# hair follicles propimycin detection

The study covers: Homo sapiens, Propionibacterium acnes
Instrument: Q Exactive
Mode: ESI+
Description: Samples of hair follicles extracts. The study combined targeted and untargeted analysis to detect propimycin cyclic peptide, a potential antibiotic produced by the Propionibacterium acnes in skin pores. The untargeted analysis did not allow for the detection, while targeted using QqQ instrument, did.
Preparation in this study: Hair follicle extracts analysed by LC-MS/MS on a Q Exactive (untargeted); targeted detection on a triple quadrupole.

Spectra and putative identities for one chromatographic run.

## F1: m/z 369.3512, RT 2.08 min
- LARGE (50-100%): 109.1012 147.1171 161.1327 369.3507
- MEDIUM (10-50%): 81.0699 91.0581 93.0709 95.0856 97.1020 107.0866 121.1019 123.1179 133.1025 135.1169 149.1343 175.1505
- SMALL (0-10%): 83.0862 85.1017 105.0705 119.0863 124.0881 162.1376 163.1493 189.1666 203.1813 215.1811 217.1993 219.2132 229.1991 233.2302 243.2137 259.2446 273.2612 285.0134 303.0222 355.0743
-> The ion is C27H45+. Likely class: Steroids and steroid derivatives.
Fragment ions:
- 81.0699: C6H9+
- 83.0862: C6H11+
- 85.1017: C6H13+
- 95.0856: C7H11+
- 97.1020: C7H13+
- 105.0705: C8H9+
- 109.1012: C8H13+
- 119.0863: C9H11+
- 147.1171: C11H15+
- 161.1327: C12H17+
- 369.3507: precursor

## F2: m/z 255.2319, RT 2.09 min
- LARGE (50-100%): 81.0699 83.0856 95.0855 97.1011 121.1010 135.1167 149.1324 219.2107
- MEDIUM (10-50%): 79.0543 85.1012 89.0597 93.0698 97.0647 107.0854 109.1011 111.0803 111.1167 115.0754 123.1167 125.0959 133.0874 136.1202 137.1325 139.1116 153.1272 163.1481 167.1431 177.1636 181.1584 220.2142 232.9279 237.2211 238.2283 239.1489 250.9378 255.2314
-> The ion is C16H31O2+. Likely class: Fatty Acyls.
Fragment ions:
- 79.0543: C6H7+
- 81.0699: C6H9+
- 83.0856: C6H11+
- 85.1012: C6H13+
- 93.0698: C7H9+
- 95.0855: C7H11+
- 97.0647: C6H9O+
- 97.1011: C7H13+
- 107.0854: C8H11+
- 109.1011: C8H13+
- 111.0803: C7H11O+
- 111.1167: C8H15+
- 115.0754: C6H11O2+
- 125.0959: C8H13O+
- 137.1325: C10H17+
- 139.1116: C9H15O+
- 153.1272: C10H17O+
- 167.1431: C11H19O+
- 177.1636: C13H21+
- 181.1584: C12H21O+
- 219.2107: C16H27+
- 237.2211: C16H29O+
- 255.2314: precursor

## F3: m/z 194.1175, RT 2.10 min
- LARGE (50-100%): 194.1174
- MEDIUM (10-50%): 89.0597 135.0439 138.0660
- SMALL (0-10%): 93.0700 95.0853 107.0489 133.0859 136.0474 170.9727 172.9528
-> The ion is C11H16NO2+.
Fragment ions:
- 107.0489: C7H7O+
- 135.0439: C8H7O2+
- 194.1174: precursor

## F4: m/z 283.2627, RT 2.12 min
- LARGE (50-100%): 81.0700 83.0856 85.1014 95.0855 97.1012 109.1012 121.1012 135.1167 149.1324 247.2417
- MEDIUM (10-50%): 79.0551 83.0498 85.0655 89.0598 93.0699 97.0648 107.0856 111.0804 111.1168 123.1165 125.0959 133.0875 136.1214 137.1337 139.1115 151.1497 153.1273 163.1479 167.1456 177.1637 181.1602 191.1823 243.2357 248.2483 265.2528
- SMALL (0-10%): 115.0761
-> The ion is C18H35O2+.
Fragment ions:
- 79.0551: C6H7+
- 81.0700: C6H9+
- 83.0498: C5H7O+
- 83.0856: C6H11+
- 85.0655: C5H9O+
- 85.1014: C6H13+
- 93.0699: C7H9+
- 95.0855: C7H11+
- 97.0648: C6H9O+
- 97.1012: C7H13+
- 107.0856: C8H11+
- 109.1012: C8H13+
- 111.0804: C7H11O+
- 111.1168: C8H15+
- 115.0761: C6H11O2+
- 125.0959: C8H13O+
- 139.1115: C9H15O+
- 149.1324: C11H17+
- 153.1273: C10H17O+
- 247.2417: C18H31+
- 265.2528: C18H33O+

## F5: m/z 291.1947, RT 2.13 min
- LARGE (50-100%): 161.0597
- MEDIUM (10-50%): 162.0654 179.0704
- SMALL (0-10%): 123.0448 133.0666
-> Neutral formula C18H26O3 ([M+H]+); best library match Octinoxate, SMILES CCCCC(CC)COC(=O)C=Cc1ccc(OC)cc1. Compound class: Phenylpropanoids and polyketides > Cinnamic acids and derivatives.
Fragment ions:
- 161.0597: C10H9O2+
- 179.0704: C10H11O3+

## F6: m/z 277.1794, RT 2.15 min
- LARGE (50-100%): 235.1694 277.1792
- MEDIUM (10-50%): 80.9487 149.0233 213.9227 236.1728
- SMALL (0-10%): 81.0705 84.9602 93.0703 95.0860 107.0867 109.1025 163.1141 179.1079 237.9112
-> The ion is C17H25O3+.
Fragment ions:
- 81.0705: C6H9+
- 95.0860: C7H11+
- 149.0233: C8H5O3+
- 235.1694: C15H23O2+
- 277.1792: precursor

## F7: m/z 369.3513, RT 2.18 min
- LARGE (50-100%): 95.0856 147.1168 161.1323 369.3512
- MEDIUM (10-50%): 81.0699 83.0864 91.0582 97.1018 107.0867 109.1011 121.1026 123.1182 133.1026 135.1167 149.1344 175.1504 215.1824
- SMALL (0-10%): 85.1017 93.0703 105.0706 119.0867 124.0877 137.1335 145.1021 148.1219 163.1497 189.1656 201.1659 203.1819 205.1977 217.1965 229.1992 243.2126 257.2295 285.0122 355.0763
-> The ion is C27H45+. Likely class: Steroids and steroid derivatives.
Fragment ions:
- 81.0699: C6H9+
- 83.0864: C6H11+
- 85.1017: C6H13+
- 93.0703: C7H9+
- 95.0856: C7H11+
- 97.1018: C7H13+
- 105.0706: C8H9+
- 109.1011: C8H13+
- 145.1021: C11H13+
- 147.1168: C11H15+
- 161.1323: C12H17+
- 369.3512: precursor

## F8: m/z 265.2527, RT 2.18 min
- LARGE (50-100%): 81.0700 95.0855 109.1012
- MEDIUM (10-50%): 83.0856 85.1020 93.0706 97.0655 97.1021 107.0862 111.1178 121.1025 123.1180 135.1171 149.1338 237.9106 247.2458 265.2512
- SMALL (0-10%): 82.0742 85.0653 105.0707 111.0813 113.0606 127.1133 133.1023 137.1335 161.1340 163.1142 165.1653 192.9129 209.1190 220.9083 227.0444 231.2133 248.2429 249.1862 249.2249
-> The ion is C18H33O+.
Fragment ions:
- 81.0700: C6H9+
- 83.0856: C6H11+
- 85.0653: C5H9O+
- 85.1020: C6H13+
- 93.0706: C7H9+
- 95.0855: C7H11+
- 97.0655: C6H9O+
- 97.1021: C7H13+
- 105.0707: C8H9+
- 107.0862: C8H11+
- 109.1012: C8H13+
- 111.0813: C7H11O+
- 111.1178: C8H15+
- 265.2512: precursor

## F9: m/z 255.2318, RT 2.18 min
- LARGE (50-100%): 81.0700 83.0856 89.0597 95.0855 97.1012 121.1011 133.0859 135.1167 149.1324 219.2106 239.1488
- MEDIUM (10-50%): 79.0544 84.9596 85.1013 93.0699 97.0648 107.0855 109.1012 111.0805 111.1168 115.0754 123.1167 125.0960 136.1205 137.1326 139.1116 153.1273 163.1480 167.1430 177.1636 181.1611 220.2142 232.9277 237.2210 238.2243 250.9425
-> The ion is C16H31O2+.
Fragment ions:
- 79.0544: C6H7+
- 81.0700: C6H9+
- 83.0856: C6H11+
- 85.1013: C6H13+
- 93.0699: C7H9+
- 95.0855: C7H11+
- 97.0648: C6H9O+
- 97.1012: C7H13+
- 107.0855: C8H11+
- 109.1012: C8H13+
- 111.0805: C7H11O+
- 111.1168: C8H15+
- 115.0754: C6H11O2+
- 125.0960: C8H13O+
- 137.1326: C10H17+
- 139.1116: C9H15O+
- 153.1273: C10H17O+
- 167.1430: C11H19O+
- 177.1636: C13H21+
- 219.2106: C16H27+
- 237.2210: C16H29O+

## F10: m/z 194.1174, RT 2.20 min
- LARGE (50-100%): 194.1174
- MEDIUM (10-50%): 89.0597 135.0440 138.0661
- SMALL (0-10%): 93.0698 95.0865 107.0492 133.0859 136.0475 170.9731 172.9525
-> The ion is C11H16NO2+.
Fragment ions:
- 93.0698: C7H9+
- 107.0492: C7H7O+
- 135.0440: C8H7O2+
- 194.1174: precursor

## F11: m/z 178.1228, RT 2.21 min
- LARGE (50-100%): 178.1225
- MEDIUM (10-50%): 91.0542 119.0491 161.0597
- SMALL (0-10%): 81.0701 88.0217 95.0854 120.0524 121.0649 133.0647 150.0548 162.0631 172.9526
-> The ion is C11H16NO+.
Fragment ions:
- 91.0542: C7H7+
- 119.0491: C8H7O+
- 133.0647: C9H9O+
- 178.1225: precursor

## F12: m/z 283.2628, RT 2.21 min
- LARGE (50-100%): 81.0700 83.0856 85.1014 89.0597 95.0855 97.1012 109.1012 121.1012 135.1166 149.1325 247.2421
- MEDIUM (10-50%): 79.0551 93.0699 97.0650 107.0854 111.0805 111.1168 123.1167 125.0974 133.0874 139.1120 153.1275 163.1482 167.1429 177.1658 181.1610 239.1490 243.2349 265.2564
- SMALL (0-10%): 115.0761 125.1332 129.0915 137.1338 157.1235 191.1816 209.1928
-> The ion is C18H35O2+.
Fragment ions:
- 79.0551: C6H7+
- 81.0700: C6H9+
- 83.0856: C6H11+
- 85.1014: C6H13+
- 93.0699: C7H9+
- 95.0855: C7H11+
- 97.0650: C6H9O+
- 97.1012: C7H13+
- 107.0854: C8H11+
- 109.1012: C8H13+
- 111.0805: C7H11O+
- 111.1168: C8H15+
- 115.0761: C6H11O2+
- 125.1332: C9H17+
- 129.0915: C7H13O2+
- 139.1120: C9H15O+
- 149.1325: C11H17+
- 153.1275: C10H17O+
- 167.1429: C11H19O+
- 247.2421: C18H31+

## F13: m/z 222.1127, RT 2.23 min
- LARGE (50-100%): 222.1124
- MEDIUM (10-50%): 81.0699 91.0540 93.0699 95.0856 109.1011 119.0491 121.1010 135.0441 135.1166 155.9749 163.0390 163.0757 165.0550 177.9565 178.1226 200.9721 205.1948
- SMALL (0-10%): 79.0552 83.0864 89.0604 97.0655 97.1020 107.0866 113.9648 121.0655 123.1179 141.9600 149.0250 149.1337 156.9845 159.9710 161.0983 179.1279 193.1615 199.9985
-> The ion is C12H16NO3+.
Fragment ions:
- 79.0552: C6H7+
- 81.0699: C6H9+
- 83.0864: C6H11+
- 91.0540: C7H7+
- 93.0699: C7H9+
- 95.0856: C7H11+
- 97.0655: C6H9O+
- 97.1020: C7H13+
- 109.1011: C8H13+
- 119.0491: C8H7O+
- 121.0655: C8H9O+
- 135.0441: C8H7O2+
- 163.0390: C9H7O3+
- 163.0757: C10H11O2+
- 165.0550: C9H9O3+
- 178.1226: C11H16NO+
- 222.1124: precursor

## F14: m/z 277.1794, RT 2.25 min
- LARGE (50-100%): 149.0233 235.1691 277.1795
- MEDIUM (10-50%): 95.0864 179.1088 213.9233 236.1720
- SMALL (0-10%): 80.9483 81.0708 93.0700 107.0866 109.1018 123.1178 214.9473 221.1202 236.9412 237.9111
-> The ion is C17H25O3+.
Fragment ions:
- 81.0708: C6H9+
- 93.0700: C7H9+
- 95.0864: C7H11+
- 109.1018: C8H13+
- 149.0233: C8H5O3+
- 235.1691: C15H23O2+
- 277.1795: precursor

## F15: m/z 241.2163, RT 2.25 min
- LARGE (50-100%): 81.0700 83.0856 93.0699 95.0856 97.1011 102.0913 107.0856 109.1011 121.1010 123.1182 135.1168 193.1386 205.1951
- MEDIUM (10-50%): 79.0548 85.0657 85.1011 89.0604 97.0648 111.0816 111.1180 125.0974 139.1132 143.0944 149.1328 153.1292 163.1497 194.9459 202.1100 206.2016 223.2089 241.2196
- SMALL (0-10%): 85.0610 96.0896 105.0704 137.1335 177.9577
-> Likely formula C15H28O2 ([M+H]+, ion C15H29O2+).
Fragment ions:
- 79.0548: C6H7+
- 81.0700: C6H9+
- 83.0856: C6H11+
- 85.0657: C5H9O+
- 85.1011: C6H13+
- 93.0699: C7H9+
- 95.0856: C7H11+
- 97.0648: C6H9O+
- 97.1011: C7H13+
- 105.0704: C8H9+
- 107.0856: C8H11+
- 109.1011: C8H13+
- 205.1951: C15H25+

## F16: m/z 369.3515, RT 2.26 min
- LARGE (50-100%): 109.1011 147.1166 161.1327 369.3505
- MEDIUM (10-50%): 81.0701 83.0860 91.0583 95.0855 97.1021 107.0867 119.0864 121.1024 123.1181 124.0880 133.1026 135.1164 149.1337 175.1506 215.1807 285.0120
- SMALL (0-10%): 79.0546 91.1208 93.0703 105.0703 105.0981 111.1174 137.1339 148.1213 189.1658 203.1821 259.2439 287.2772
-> The ion is C27H45+. Likely class: Steroids and steroid derivatives.
Fragment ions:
- 79.0546: C6H7+
- 81.0701: C6H9+
- 83.0860: C6H11+
- 93.0703: C7H9+
- 95.0855: C7H11+
- 97.1021: C7H13+
- 105.0703: C8H9+
- 109.1011: C8H13+
- 111.1174: C8H15+
- 119.0864: C9H11+
- 147.1166: C11H15+
- 161.1327: C12H17+
- 215.1807: C16H23+
- 369.3505: precursor

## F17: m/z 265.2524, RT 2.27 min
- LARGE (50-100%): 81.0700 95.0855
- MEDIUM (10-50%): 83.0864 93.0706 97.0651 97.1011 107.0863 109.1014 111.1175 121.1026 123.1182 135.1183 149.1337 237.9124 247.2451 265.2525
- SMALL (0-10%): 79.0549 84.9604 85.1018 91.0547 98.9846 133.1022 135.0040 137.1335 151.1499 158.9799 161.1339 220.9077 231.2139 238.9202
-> The ion is C18H33O+. Likely class: Fatty Acyls.
Fragment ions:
- 79.0549: C6H7+
- 81.0700: C6H9+
- 83.0864: C6H11+
- 85.1018: C6H13+
- 91.0547: C7H7+
- 93.0706: C7H9+
- 95.0855: C7H11+
- 97.0651: C6H9O+
- 97.1011: C7H13+
- 107.0863: C8H11+
- 109.1014: C8H13+
- 111.1175: C8H15+
- 265.2525: precursor

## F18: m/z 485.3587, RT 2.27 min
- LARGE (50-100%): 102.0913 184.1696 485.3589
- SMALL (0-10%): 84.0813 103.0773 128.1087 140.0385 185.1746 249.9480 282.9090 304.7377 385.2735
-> Likely formula C26H48N2O6 ([M+H]+, ion C26H49N2O6+).
Fragment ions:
- 84.0813: C5H10N+
- 102.0913: C5H12NO+
- 184.1696: C11H22NO+
- 385.2735: C25H37O3+
- 485.3589: precursor
Structure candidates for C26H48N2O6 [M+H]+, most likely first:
- CC1(C)CC(OC(=O)CCC(=O)OC2CC(C)(C)N(CCO)C(C)(C)C2)CC(C)(C)N1CCO, p=0.49
- CCON1C(C)(C)CC(OC(=O)CCC(=O)OC2CC(C)(C)N(OCC)C(C)(C)C2)CC1(C)C, p=0.05
- none of these, p=0.46
